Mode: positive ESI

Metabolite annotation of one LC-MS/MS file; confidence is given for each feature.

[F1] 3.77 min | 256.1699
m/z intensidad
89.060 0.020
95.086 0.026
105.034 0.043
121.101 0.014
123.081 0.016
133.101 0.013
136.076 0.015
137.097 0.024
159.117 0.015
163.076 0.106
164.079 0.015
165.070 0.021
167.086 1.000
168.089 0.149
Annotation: Ion formula C17H22NO+; adduct and structure open. Estimated probability 1.00.
Peaks: 167.086: C13H11+ loss of C4H11NO; 105.034: C7H5O+ loss of C10H17N

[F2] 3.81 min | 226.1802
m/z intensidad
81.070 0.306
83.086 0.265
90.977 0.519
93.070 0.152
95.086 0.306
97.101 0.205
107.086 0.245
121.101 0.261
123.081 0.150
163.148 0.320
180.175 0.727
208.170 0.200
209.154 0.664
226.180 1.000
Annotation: Ion formula C13H24NO2+; adduct and structure open. Estimated probability 0.98.
Peaks: 226.180: C13H24NO2+ (precursor); 209.154: C13H21O2+ loss of NH3; 208.170: C13H22NO+ loss of H2O; 180.175: C12H22N+ loss of CH2O2; 163.148: C12H19+ loss of CH5NO2; 123.081: C8H11O+ loss of C5H13NO; 121.101: C9H13+ loss of C4H11NO2; 107.086: C8H11+ loss of C5H13NO2; 97.101: C7H13+ loss of C6H11NO2; 95.086: C7H11+ loss of C6H13NO2; 93.070: C7H9+ loss of C6H15NO2; 83.086: C6H11+ loss of C7H13NO2; 81.070: C6H9+ loss of C7H15NO2

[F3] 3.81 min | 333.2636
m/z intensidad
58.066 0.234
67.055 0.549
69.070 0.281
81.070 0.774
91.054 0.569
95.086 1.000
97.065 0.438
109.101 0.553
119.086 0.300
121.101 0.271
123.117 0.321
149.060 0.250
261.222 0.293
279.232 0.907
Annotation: Likely formula C18H36O5 ([M+H]+, ion C18H37O5+). Estimated probability 0.96.
Peaks: 279.232: C18H31O2+ loss of 3 H2O; 261.222: C18H29O+ loss of H8O4; 123.117: C9H15+; 121.101: C9H13+; 119.086: C9H11+; 109.101: C8H13+; 97.065: C6H9O+; 95.086: C7H11+; 91.054: C7H7+; 81.070: C6H9+; 69.070: C5H9+; 67.055: C5H7+

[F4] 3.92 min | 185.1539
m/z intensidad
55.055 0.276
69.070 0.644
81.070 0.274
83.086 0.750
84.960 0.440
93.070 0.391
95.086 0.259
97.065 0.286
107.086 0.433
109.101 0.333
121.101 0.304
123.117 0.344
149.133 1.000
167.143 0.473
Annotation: Ion formula C11H21O2+; adduct and structure open. Estimated probability 1.00.
Peaks: 167.143: C11H19O+ loss of H2O; 149.133: C11H17+ loss of 2 H2O; 123.117: C9H15+ loss of C2H6O2; 121.101: C9H13+ loss of C2H8O2; 109.101: C8H13+ loss of C3H8O2; 107.086: C8H11+ loss of C3H10O2; 97.065: C6H9O+ loss of C5H12O; 95.086: C7H11+ loss of C4H10O2; 93.070: C7H9+ loss of C4H12O2; 83.086: C6H11+ loss of C5H10O2; 81.070: C6H9+ loss of C5H12O2; 69.070: C5H9+ loss of C6H12O2; 55.055: C4H7+ loss of C7H14O2

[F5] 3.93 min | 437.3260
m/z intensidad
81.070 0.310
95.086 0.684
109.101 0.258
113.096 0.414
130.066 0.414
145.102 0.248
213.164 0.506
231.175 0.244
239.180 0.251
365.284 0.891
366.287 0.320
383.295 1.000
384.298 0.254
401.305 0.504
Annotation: Likely formula C26H44O5 ([M+H]+, ion C26H45O5+). Estimated probability 0.76.
Peaks: 401.305: C26H41O3+ loss of 2 H2O; 383.295: C26H39O2+ loss of 3 H2O; 365.284: C26H37O+ loss of H8O4; 239.180: C18H23+ loss of C8H22O5; 231.175: C16H23O+; 213.164: C16H21+; 145.102: C11H13+; 113.096: C7H13O+; 109.101: C8H13+; 95.086: C7H11+; 81.070: C6H9+

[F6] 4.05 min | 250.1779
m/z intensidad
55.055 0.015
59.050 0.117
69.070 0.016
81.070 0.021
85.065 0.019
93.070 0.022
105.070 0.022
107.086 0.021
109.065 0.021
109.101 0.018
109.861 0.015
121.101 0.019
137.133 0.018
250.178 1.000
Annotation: Ion formula C13H25NNaO2+; adduct and structure open. Another ion of the same compound would help confirm this. Estimated probability 0.97.
Peaks: 250.178: C13H25NNaO2+ (precursor); 137.133: C10H17+ loss of C3H8NNaO2; 121.101: C9H13+ loss of C4H12NNaO2; 109.101: C8H13+ loss of C5H12NNaO2; 109.065: C7H9O+ loss of C6H16NNaO; 107.086: C8H11+ loss of C5H14NNaO2; 105.070: C8H9+ loss of C5H16NNaO2; 93.070: C7H9+ loss of C6H16NNaO2; 85.065: C5H9O+ loss of C8H16NNaO; 81.070: C6H9+ loss of C7H16NNaO2; 69.070: C5H9+ loss of C8H16NNaO2; 59.050: C3H7O+ loss of C10H18NNaO; 55.055: C4H7+ loss of C9H18NNaO2

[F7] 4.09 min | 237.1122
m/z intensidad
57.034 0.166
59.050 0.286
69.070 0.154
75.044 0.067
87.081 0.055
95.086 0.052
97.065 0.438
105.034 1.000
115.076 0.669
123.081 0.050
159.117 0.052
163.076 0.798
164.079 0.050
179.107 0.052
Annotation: Likely formula C13H16O4 ([M+H]+, ion C13H17O4+). Estimated probability 0.97.
Peaks: 179.107: C11H15O2+ loss of C2H2O2; 163.076: C10H11O2+ loss of C3H6O2; 159.117: C12H15+ loss of CH2O4; 123.081: C8H11O+ loss of C5H6O3; 115.076: C6H11O2+ loss of C7H6O2; 105.034: C7H5O+ loss of C6H12O3; 97.065: C6H9O+ loss of C7H8O3; 95.086: C7H11+ loss of C6H6O4; 87.081: C5H11O+ loss of C8H6O3; 75.044: C3H7O2+ loss of C10H10O2; 69.070: C5H9+ loss of C8H8O4; 59.050: C3H7O+ loss of C10H10O3; 57.034: C3H5O+ loss of C10H12O3

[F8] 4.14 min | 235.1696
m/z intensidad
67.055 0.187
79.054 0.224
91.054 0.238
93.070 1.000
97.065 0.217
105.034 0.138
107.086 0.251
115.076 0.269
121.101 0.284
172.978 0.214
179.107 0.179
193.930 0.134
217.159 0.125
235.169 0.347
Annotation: Ion formula C15H23O2+; adduct and structure open. Estimated probability 0.99.
Peaks: 235.169: C15H23O2+ (precursor); 217.159: C15H21O+ loss of H2O; 179.107: C11H15O2+ loss of C4H8; 121.101: C9H13+ loss of C6H10O2; 115.076: C6H11O2+ loss of C9H12; 107.086: C8H11+ loss of C7H12O2; 105.034: C7H5O+ loss of C8H18O; 97.065: C6H9O+ loss of C9H14O; 93.070: C7H9+ loss of C8H14O2; 91.054: C7H7+ loss of C8H16O2; 79.054: C6H7+ loss of C9H16O2; 67.055: C5H7+ loss of C10H16O2

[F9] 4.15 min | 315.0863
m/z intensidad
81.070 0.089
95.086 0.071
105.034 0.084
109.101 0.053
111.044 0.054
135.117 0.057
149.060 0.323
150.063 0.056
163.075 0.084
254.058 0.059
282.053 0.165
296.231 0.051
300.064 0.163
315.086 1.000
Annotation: Likely formula C17H14O6 ([M+H]+, ion C17H15O6+). Estimated probability 0.96.
Peaks: 315.086: C17H15O6+ (precursor); 300.064: C16H12O6+•; 282.053: C16H10O5+•; 254.058: C15H10O4+•; 163.075: C10H11O2+ loss of C7H4O4; 149.060: C9H9O2+ loss of C8H6O4; 111.044: C6H7O2+; 105.034: C7H5O+; 81.070: C6H9+

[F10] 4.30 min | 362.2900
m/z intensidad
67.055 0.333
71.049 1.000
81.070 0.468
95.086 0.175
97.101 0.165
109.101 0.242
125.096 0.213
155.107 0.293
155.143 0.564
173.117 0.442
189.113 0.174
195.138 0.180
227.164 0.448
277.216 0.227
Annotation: Likely formula C19H36O5 ([M+NH4]+, ion C19H40NO5+). Likely class: Fatty Acyls. Estimated probability 0.95.
Peaks: 277.216: C18H29O2+ loss of CH11NO3; 195.138: C12H19O2+ loss of C7H21NO3; 189.113: C9H17O4+ loss of C10H23NO; 173.117: C9H17O3+ loss of C10H23NO2; 155.143: C10H19O+; 155.107: C9H15O2+; 125.096: C8H13O+; 109.101: C8H13+; 97.101: C7H13+; 95.086: C7H11+; 81.070: C6H9+; 71.049: C4H7O+; 67.055: C5H7+

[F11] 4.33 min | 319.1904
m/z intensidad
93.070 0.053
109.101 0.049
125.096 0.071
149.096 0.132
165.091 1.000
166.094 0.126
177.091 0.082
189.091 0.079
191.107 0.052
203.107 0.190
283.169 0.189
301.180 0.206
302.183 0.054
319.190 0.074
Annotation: Ion formula C19H27O4+; adduct and structure open. Estimated probability 1.00.
Peaks: 319.190: C19H27O4+ (precursor); 301.180: C19H25O3+ loss of H2O; 283.169: C19H23O2+ loss of 2 H2O; 203.107: C13H15O2+ loss of C6H12O2; 191.107: C12H15O2+ loss of C7H12O2; 189.091: C12H13O2+ loss of C7H14O2; 177.091: C11H13O2+ loss of C8H14O2; 165.091: C10H13O2+ loss of C9H14O2; 149.096: C10H13O+ loss of C9H14O3; 125.096: C8H13O+ loss of C11H14O3; 109.101: C8H13+; 93.070: C7H9+

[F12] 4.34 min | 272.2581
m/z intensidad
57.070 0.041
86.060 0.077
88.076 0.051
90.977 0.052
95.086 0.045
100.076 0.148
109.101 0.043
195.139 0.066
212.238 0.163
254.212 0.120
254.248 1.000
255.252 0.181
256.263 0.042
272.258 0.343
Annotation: Likely formula C16H33NO2 ([M+H]+, ion C16H34NO2+). Estimated probability 0.75.
Peaks: 272.258: C16H34NO2+ (precursor); 254.248: C16H32NO+ loss of H2O; 212.238: C14H30N+ loss of C2H4O2; 109.101: C8H13+ loss of C8H21NO2; 100.076: C5H10NO+ loss of C11H24O; 95.086: C7H11+ loss of C9H23NO2; 88.076: C4H10NO+ loss of C12H24O; 86.060: C4H8NO+ loss of C12H26O; 57.070: C4H9+
Ranked candidates for C16H33NO2 [M+H]+: CCCCCCCCCCCCN1CCOC(O)C1 (in silico) (0.11); other (0.89)

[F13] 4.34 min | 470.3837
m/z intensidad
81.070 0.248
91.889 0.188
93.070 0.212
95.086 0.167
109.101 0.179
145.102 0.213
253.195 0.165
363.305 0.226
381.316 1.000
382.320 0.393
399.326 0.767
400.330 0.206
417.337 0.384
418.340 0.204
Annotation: Likely formula C27H48O5 ([M+NH4]+, ion C27H52NO5+). Estimated probability 0.97.
Peaks: 417.337: C27H45O3+ loss of 2 H2O + NH3; 399.326: C27H43O2+ loss of H9NO3; 381.316: C27H41O+ loss of H11NO4; 253.195: C19H25+; 145.102: C11H13+; 109.101: C8H13+; 95.086: C7H11+; 93.070: C7H9+; 81.070: C6H9+
Ranked candidates for C27H48O5 [M+NH4]+: 5beta-Bufol, CC(CCCC(C)(O)CO)C1CCC2C3C(O)CC4CC(O)CCC4(C)C3CC(O)C12C (0.14); 5b-Cholestane-3a,7a,12a,24,25-pentol, CC(CCC(O)C(C)(C)O)C1CCC2C3C(O)CC4CC(O)CCC4(C)C3CC(O)C12C (0.08); 5b-Cholestane-3a,7a,12a,23R,25-pentol, CC(CC(O)CC(C)(C)O)C1CCC2C3C(O)CC4CC(O)CCC4(C)C3CC(O)C12C (0.05); 5beta-cholestane-3alpha,7alpha,12alpha,24,26-pentol, CC(CO)C(O)CCC(C)C1CCC2C3C(O)CC4CC(O)CCC4(C)C3CC(O)C12C (0.04); other (0.69)

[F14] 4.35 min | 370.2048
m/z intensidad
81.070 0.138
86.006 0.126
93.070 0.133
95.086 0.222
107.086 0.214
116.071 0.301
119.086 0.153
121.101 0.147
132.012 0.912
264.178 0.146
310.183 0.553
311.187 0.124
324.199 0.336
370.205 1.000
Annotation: Likely formula C19H31NO4S ([M+H]+, ion C19H32NO4S+). Estimated probability 0.85.
Peaks: 370.205: C19H32NO4S+ (precursor); 324.199: C18H30NO2S+ loss of CH2O2; 310.183: C17H28NO2S+ loss of C2H4O2; 264.178: C16H26NS+ loss of C3H6O4; 132.012: C4H6NO2S+; 121.101: C9H13+; 119.086: C9H11+; 116.071: C5H10NO2+; 107.086: C8H11+; 95.086: C7H11+; 93.070: C7H9+; 86.006: C3H4NS+; 81.070: C6H9+

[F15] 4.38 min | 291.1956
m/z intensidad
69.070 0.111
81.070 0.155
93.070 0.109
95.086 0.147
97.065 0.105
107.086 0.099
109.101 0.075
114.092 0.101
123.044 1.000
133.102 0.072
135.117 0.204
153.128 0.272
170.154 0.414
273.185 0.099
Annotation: Ion formula C18H27O3+; adduct and structure open. Estimated probability 1.00.
Peaks: 273.185: C18H25O2+ loss of H2O; 153.128: C10H17O+ loss of C8H10O2; 135.117: C10H15+ loss of C8H12O3; 133.102: C10H13+ loss of C8H14O3; 123.044: C7H7O2+ loss of C11H20O; 109.101: C8H13+ loss of C10H14O3; 107.086: C8H11+ loss of C10H16O3; 97.065: C6H9O+ loss of C12H18O2; 95.086: C7H11+ loss of C11H16O3; 93.070: C7H9+ loss of C11H18O3; 81.070: C6H9+; 69.070: C5H9+

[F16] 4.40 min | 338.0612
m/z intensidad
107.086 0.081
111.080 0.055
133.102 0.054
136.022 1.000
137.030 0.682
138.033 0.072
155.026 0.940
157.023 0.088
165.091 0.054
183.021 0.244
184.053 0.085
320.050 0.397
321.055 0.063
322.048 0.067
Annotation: Likely formula C16H16ClNO3S ([M+H]+, ion C16H17ClNO3S+). Estimated probability 0.94.
Peaks: 320.050: C16H15ClNO2S+ loss of H2O; 184.053: C9H11ClNO+ loss of C7H6O2S; 183.021: C9H8ClO2+ loss of C7H9NOS; 165.091: C10H13O2+ loss of C6H4ClNOS; 155.026: C8H8ClO+ loss of C8H9NO2S; 137.030: C7H7NS+•; 136.022: C7H6NS+; 133.102: C10H13+; 111.080: C7H11O+; 107.086: C8H11+
Ranked candidates for C16H16ClNO3S [M+H]+: COC(=O)C(c1ccccc1Cl)N1Cc2ccsc2C(O)C1 (in silico) (0.14); other (0.86)

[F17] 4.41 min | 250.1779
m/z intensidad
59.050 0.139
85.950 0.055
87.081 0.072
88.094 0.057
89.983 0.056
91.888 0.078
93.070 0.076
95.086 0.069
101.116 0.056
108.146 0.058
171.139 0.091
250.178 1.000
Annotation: Ion formula C13H25NNaO2+; adduct and structure open. Another ion of the same compound would help confirm this. Estimated probability 0.98.
Peaks: 250.178: C13H25NNaO2+ (precursor); 171.139: C10H19O2+ loss of C3H6NNa; 95.086: C7H11+ loss of C6H14NNaO2; 93.070: C7H9+ loss of C6H16NNaO2; 87.081: C5H11O+ loss of C8H14NNaO; 59.050: C3H7O+ loss of C10H18NNaO

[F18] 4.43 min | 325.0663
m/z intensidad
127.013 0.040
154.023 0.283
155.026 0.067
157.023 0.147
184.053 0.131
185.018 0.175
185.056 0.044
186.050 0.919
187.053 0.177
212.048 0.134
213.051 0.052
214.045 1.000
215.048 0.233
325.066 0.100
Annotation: Unknown.

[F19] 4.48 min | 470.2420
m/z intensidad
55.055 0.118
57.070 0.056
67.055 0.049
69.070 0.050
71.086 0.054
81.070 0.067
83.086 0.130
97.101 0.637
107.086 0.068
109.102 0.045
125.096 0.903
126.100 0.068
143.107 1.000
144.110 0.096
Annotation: Likely formula C20H36O9S ([M+NH4]+, ion C20H40NO9S+). Estimated probability 0.94.
Peaks: 143.107: C8H15O2+; 125.096: C8H13O+; 109.102: C8H13+; 107.086: C8H11+; 97.101: C7H13+; 83.086: C6H11+; 81.070: C6H9+; 71.086: C5H11+; 69.070: C5H9+; 67.055: C5H7+; 57.070: C4H9+; 55.055: C4H7+

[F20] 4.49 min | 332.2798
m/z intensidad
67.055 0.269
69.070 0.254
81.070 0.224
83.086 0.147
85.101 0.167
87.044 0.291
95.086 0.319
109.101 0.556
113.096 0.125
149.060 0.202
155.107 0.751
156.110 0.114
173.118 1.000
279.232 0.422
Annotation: Likely formula C18H34O4 ([M+NH4]+, ion C18H38NO4+). Estimated probability 0.95.
Peaks: 279.232: C18H31O2+ loss of 2 H2O + NH3; 173.118: C9H17O3+ loss of C9H21NO; 155.107: C9H15O2+ loss of C9H23NO2; 113.096: C7H13O+; 109.101: C8H13+; 95.086: C7H11+; 87.044: C4H7O2+; 85.101: C6H13+; 83.086: C6H11+; 81.070: C6H9+; 69.070: C5H9+; 67.055: C5H7+
